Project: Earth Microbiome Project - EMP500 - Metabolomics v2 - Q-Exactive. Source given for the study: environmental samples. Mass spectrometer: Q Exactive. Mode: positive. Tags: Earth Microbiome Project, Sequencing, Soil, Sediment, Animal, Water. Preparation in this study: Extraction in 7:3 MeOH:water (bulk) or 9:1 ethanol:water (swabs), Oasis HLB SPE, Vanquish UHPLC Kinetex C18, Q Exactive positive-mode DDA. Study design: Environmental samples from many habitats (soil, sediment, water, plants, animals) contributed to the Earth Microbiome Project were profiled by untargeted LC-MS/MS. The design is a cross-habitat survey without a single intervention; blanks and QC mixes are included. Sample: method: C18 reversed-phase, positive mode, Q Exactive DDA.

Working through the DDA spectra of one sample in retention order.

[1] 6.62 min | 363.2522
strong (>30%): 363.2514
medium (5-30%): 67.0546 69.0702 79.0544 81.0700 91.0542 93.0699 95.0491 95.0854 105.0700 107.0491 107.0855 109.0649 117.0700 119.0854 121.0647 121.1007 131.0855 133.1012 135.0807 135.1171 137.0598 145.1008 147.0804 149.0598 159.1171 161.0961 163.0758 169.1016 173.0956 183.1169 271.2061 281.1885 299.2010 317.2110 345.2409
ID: Ion formula C22H35O4+; adduct and structure open. (p = 0.98).
Peak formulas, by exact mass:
67.0546 C5H7+
69.0702 C5H9+
79.0544 C6H7+
81.0700 C6H9+
91.0542 C7H7+
93.0699 C7H9+
95.0491 C6H7O+
95.0854 C7H11+
105.0700 C8H9+
107.0491 C7H7O+
107.0855 C8H11+
109.0649 C7H9O+
117.0700 C9H9+
119.0854 C9H11+
121.0647 C8H9O+
135.1171 C10H15+
137.0598 C8H9O2+
147.0804 C10H11O+
149.0598 C9H9O2+
159.1171 C12H15+
161.0961 C11H13O+
163.0758 C10H11O2+
169.1016 C13H13+
173.0956 C12H13O+
183.1169 C14H15+
271.2061 C19H27O+ (loss of C3H8O3)
299.2010 C20H27O2+ (loss of C2H8O2)
317.2110 C20H29O3+ (loss of C2H6O)
363.2514 C22H35O4+ (precursor)

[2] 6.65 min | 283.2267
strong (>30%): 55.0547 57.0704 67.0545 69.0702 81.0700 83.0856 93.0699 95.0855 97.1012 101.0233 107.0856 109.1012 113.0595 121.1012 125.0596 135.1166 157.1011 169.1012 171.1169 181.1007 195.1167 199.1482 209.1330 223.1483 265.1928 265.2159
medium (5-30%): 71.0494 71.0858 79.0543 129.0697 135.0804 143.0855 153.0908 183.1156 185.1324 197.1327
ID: Ion formula C17H31O3+; adduct and structure open. (p = 0.95).
Peak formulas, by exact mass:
55.0547 C4H7+
57.0704 C4H9+
67.0545 C5H7+
69.0702 C5H9+
71.0494 C4H7O+
71.0858 C5H11+
79.0543 C6H7+
81.0700 C6H9+
83.0856 C6H11+
93.0699 C7H9+
95.0855 C7H11+
97.1012 C7H13+
101.0233 C4H5O3+
107.0856 C8H11+
109.1012 C8H13+
113.0595 C6H9O2+
125.0596 C7H9O2+
129.0697 C10H9+
135.1166 C10H15+
143.0855 C11H11+
153.0908 C9H13O2+
185.1324 C14H17+ (loss of C3H14O3)
199.1482 C15H19+ (loss of C2H12O3)
265.2159 C17H29O2+ (loss of H2O)

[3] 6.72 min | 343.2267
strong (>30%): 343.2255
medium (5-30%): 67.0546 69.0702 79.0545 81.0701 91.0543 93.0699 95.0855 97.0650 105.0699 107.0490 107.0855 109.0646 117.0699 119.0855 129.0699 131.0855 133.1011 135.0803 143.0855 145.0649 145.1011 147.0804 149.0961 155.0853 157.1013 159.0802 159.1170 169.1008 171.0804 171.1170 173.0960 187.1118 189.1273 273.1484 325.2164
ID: Ion formula C22H31O3+; adduct and structure open. (p = 1.00).
Peak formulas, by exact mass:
67.0546 C5H7+
69.0702 C5H9+
79.0545 C6H7+
81.0701 C6H9+
91.0543 C7H7+
93.0699 C7H9+
95.0855 C7H11+
97.0650 C6H9O+
105.0699 C8H9+
107.0490 C7H7O+
107.0855 C8H11+
109.0646 C7H9O+
117.0699 C9H9+
119.0855 C9H11+
129.0699 C10H9+
143.0855 C11H11+
145.0649 C10H9O+
147.0804 C10H11O+
149.0961 C10H13O+
155.0853 C12H11+
157.1013 C12H13+
159.0802 C11H11O+
159.1170 C12H15+
169.1008 C13H13+
171.0804 C12H11O+
171.1170 C13H15+
173.0960 C12H13O+
187.1118 C13H15O+
189.1273 C13H17O+
273.1484 C17H21O3+ (loss of C5H10)
325.2164 C22H29O2+ (loss of H2O)
343.2255 C22H31O3+ (precursor)

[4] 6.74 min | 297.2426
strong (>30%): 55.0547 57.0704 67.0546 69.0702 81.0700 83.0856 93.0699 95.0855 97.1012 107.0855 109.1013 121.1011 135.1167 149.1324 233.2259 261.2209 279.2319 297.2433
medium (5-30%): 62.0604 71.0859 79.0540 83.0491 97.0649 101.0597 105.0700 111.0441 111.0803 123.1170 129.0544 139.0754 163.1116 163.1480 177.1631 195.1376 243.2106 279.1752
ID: Ion formula C18H33O3+; adduct and structure open. (p = 1.00).
Peak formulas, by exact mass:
55.0547 C4H7+
57.0704 C4H9+
67.0546 C5H7+
69.0702 C5H9+
71.0859 C5H11+
79.0540 C6H7+
81.0700 C6H9+
83.0491 C5H7O+
83.0856 C6H11+
93.0699 C7H9+
95.0855 C7H11+
97.0649 C6H9O+
97.1012 C7H13+
101.0597 C5H9O2+
105.0700 C8H9+
107.0855 C8H11+
109.1013 C8H13+
111.0441 C6H7O2+
111.0803 C7H11O+
123.1170 C9H15+
129.0544 C6H9O3+
135.1167 C10H15+
139.0754 C8H11O2+
149.1324 C11H17+
163.1116 C11H15O+
163.1480 C12H19+
177.1631 C13H21+
195.1376 C12H19O2+
233.2259 C17H29+ (loss of CH2O2 + H2O)
243.2106 C18H27+ (loss of 3 H2O)
261.2209 C18H29O+ (loss of 2 H2O)
279.2319 C18H31O2+ (loss of H2O)
297.2433 C18H33O3+ (precursor)

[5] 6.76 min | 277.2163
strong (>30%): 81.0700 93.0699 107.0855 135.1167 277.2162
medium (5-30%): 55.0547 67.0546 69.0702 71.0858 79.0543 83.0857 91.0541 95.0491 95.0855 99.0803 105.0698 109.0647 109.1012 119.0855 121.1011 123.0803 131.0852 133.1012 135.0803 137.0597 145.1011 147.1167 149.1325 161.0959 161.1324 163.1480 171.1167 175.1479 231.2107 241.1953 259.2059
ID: Ion formula C18H29O2+; adduct and structure open. May be an in-source fragment. (p = 1.00).
Peak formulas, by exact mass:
55.0547 C4H7+
67.0546 C5H7+
69.0702 C5H9+
71.0858 C5H11+
79.0543 C6H7+
81.0700 C6H9+
83.0857 C6H11+
91.0541 C7H7+
93.0699 C7H9+
95.0491 C6H7O+
95.0855 C7H11+
99.0803 C6H11O+
105.0698 C8H9+
107.0855 C8H11+
109.0647 C7H9O+
109.1012 C8H13+
119.0855 C9H11+
123.0803 C8H11O+
135.1167 C10H15+
137.0597 C8H9O2+
147.1167 C11H15+
149.1325 C11H17+
161.0959 C11H13O+
161.1324 C12H17+
163.1480 C12H19+
175.1479 C13H19+
231.2107 C17H27+ (loss of CH2O2)
241.1953 C18H25+ (loss of 2 H2O)
259.2059 C18H27O+ (loss of H2O)
277.2162 C18H29O2+ (precursor)

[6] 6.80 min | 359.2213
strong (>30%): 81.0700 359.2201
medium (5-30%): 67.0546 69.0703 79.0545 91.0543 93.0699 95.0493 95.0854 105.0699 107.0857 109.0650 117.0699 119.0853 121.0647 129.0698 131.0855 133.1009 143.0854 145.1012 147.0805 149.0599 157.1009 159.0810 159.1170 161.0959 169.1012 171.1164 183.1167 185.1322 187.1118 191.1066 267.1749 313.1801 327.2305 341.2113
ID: Likely formula C22H30O4 ([M+H]+, ion C22H31O4+). (p = 0.88).
Peak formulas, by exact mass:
67.0546 C5H7+
69.0703 C5H9+
79.0545 C6H7+
81.0700 C6H9+
91.0543 C7H7+
93.0699 C7H9+
95.0493 C6H7O+
95.0854 C7H11+
105.0699 C8H9+
107.0857 C8H11+
109.0650 C7H9O+
117.0699 C9H9+
119.0853 C9H11+
121.0647 C8H9O+
129.0698 C10H9+
143.0854 C11H11+
147.0805 C10H11O+
149.0599 C9H9O2+
157.1009 C12H13+
159.0810 C11H11O+
159.1170 C12H15+
161.0959 C11H13O+
169.1012 C13H13+
171.1164 C13H15+
183.1167 C14H15+
185.1322 C14H17+
187.1118 C13H15O+
191.1066 C12H15O2+
267.1749 C19H23O+ (loss of C3H8O3)
313.1801 C20H25O3+ (loss of C2H6O)
341.2113 C22H29O3+ (loss of H2O)
359.2201 C22H31O4+ (precursor)
Ranked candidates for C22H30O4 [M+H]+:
Canrenoic acid, CC12CCC(=O)C=C1C=CC1C2CCC2(C)C1CCC2(O)CCC(=O)O, p=0.19
none of these, p=0.81

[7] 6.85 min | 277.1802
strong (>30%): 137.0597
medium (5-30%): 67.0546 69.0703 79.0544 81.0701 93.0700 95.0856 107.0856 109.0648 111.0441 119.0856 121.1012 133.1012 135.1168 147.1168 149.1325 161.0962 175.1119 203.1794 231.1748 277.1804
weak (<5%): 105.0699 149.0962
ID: Ion formula C17H25O3+; adduct and structure open. (p = 1.00).
Peak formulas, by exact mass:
67.0546 C5H7+
69.0703 C5H9+
79.0544 C6H7+
81.0701 C6H9+
93.0700 C7H9+
95.0856 C7H11+
105.0699 C8H9+
107.0856 C8H11+
109.0648 C7H9O+
111.0441 C6H7O2+
119.0856 C9H11+
135.1168 C10H15+
137.0597 C8H9O2+
147.1168 C11H15+
149.0962 C10H13O+
149.1325 C11H17+
161.0962 C11H13O+
175.1119 C12H15O+
203.1794 C15H23+ (loss of C2H2O3)
231.1748 C16H23O+ (loss of CH2O2)
277.1804 C17H25O3+ (precursor)

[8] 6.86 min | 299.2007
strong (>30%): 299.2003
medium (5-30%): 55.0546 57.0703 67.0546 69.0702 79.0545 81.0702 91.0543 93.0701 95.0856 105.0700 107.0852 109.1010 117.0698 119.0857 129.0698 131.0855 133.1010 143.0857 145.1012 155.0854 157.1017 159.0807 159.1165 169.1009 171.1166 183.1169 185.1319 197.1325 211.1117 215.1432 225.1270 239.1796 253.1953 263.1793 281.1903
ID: Ion formula C20H27O2+; adduct and structure open. (p = 1.00).
Peak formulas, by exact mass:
55.0546 C4H7+
57.0703 C4H9+
67.0546 C5H7+
69.0702 C5H9+
79.0545 C6H7+
81.0702 C6H9+
91.0543 C7H7+
93.0701 C7H9+
95.0856 C7H11+
105.0700 C8H9+
107.0852 C8H11+
109.1010 C8H13+
117.0698 C9H9+
119.0857 C9H11+
129.0698 C10H9+
143.0857 C11H11+
155.0854 C12H11+
157.1017 C12H13+
159.0807 C11H11O+
159.1165 C12H15+
169.1009 C13H13+
171.1166 C13H15+
183.1169 C14H15+
185.1319 C14H17+
197.1325 C15H17+
211.1117 C15H15O+ (loss of C5H12O)
215.1432 C15H19O+ (loss of C5H8O)
225.1270 C16H17O+ (loss of C4H10O)
239.1796 C18H23+ (loss of C2H4O2)
253.1953 C19H25+ (loss of CH2O2)
263.1793 C20H23+ (loss of 2 H2O)
281.1903 C20H25O+ (loss of H2O)
299.2003 C20H27O2+ (precursor)

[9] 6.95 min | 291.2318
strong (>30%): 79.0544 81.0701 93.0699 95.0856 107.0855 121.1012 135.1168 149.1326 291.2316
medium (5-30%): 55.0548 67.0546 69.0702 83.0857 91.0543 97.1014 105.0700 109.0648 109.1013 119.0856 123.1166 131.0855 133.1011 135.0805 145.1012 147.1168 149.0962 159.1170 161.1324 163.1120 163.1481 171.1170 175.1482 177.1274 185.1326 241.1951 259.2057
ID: Ion formula C19H31O2+; adduct and structure open. Likely class: Fatty Acyls. (p = 1.00).
Peak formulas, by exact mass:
55.0548 C4H7+
67.0546 C5H7+
69.0702 C5H9+
79.0544 C6H7+
81.0701 C6H9+
83.0857 C6H11+
91.0543 C7H7+
93.0699 C7H9+
95.0856 C7H11+
97.1014 C7H13+
105.0700 C8H9+
107.0855 C8H11+
109.0648 C7H9O+
109.1013 C8H13+
119.0856 C9H11+
123.1166 C9H15+
135.1168 C10H15+
147.1168 C11H15+
149.0962 C10H13O+
149.1326 C11H17+
159.1170 C12H15+
161.1324 C12H17+
163.1120 C11H15O+
163.1481 C12H19+
175.1482 C13H19+
177.1274 C12H17O+
241.1951 C18H25+ (loss of CH6O2)
259.2057 C18H27O+ (loss of CH4O)
291.2316 C19H31O2+ (precursor)

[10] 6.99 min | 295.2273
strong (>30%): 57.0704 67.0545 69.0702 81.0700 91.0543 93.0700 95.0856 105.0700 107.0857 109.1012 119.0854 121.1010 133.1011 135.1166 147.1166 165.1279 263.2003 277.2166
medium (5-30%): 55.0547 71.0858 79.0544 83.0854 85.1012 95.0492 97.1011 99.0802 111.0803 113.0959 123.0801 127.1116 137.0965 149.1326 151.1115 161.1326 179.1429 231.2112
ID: Ion C18H31O3+; neutral C18H30O3, RDBE 4; structure open.
Peak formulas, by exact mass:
55.0547 C4H7+
57.0704 C4H9+
67.0545 C5H7+
69.0702 C5H9+
71.0858 C5H11+
79.0544 C6H7+
81.0700 C6H9+
83.0854 C6H11+
85.1012 C6H13+
91.0543 C7H7+
93.0700 C7H9+
95.0492 C6H7O+
95.0856 C7H11+
97.1011 C7H13+
99.0802 C6H11O+
105.0700 C8H9+
107.0857 C8H11+
109.1012 C8H13+
111.0803 C7H11O+
113.0959 C7H13O+
119.0854 C9H11+
123.0801 C8H11O+
127.1116 C8H15O+
135.1166 C10H15+
137.0965 C9H13O+
147.1166 C11H15+
149.1326 C11H17+
151.1115 C10H15O+
161.1326 C12H17+
165.1279 C11H17O+
179.1429 C12H19O+
231.2112 C17H27+ (loss of CH2O2 + H2O)
263.2003 C17H27O2+ (loss of CH4O)
277.2166 C18H29O2+ (loss of H2O)

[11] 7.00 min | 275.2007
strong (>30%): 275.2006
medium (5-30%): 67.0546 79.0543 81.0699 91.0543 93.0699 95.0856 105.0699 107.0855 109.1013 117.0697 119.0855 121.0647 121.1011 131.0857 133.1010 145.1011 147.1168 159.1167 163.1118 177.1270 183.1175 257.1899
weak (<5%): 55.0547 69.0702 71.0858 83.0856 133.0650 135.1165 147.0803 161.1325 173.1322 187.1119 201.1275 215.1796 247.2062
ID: Ion formula C18H27O2+; adduct and structure open. (p = 1.00).
Peak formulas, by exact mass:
55.0547 C4H7+
67.0546 C5H7+
69.0702 C5H9+
71.0858 C5H11+
79.0543 C6H7+
81.0699 C6H9+
83.0856 C6H11+
91.0543 C7H7+
93.0699 C7H9+
95.0856 C7H11+
105.0699 C8H9+
107.0855 C8H11+
109.1013 C8H13+
117.0697 C9H9+
119.0855 C9H11+
121.0647 C8H9O+
133.0650 C9H9O+
135.1165 C10H15+
147.0803 C10H11O+
147.1168 C11H15+
159.1167 C12H15+
161.1325 C12H17+
163.1118 C11H15O+
173.1322 C13H17+
177.1270 C12H17O+ (loss of C6H10O)
187.1119 C13H15O+ (loss of C5H12O)
201.1275 C14H17O+ (loss of C4H10O)
215.1796 C16H23+ (loss of C2H4O2)
247.2062 C17H27O+ (loss of CO)
257.1899 C18H25O+ (loss of H2O)
275.2006 C18H27O2+ (precursor)

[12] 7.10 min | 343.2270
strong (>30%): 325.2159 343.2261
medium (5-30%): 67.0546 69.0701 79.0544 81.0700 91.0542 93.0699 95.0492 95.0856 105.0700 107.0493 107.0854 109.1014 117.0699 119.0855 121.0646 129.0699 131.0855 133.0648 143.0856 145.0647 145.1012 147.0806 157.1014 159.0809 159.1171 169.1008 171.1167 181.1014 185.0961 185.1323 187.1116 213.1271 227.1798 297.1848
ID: Ion formula C22H31O3+; adduct and structure open. (p = 1.00).
Peak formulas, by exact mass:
67.0546 C5H7+
69.0701 C5H9+
79.0544 C6H7+
81.0700 C6H9+
91.0542 C7H7+
93.0699 C7H9+
95.0492 C6H7O+
95.0856 C7H11+
105.0700 C8H9+
107.0493 C7H7O+
107.0854 C8H11+
109.1014 C8H13+
117.0699 C9H9+
119.0855 C9H11+
121.0646 C8H9O+
129.0699 C10H9+
133.0648 C9H9O+
143.0856 C11H11+
145.0647 C10H9O+
147.0806 C10H11O+
157.1014 C12H13+
159.0809 C11H11O+
159.1171 C12H15+
169.1008 C13H13+
171.1167 C13H15+
181.1014 C14H13+
185.0961 C13H13O+
185.1323 C14H17+
187.1116 C13H15O+
213.1271 C15H17O+
227.1798 C17H23+
297.1848 C20H25O2+ (loss of C2H6O)
325.2159 C22H29O2+ (loss of H2O)
343.2261 C22H31O3+ (precursor)
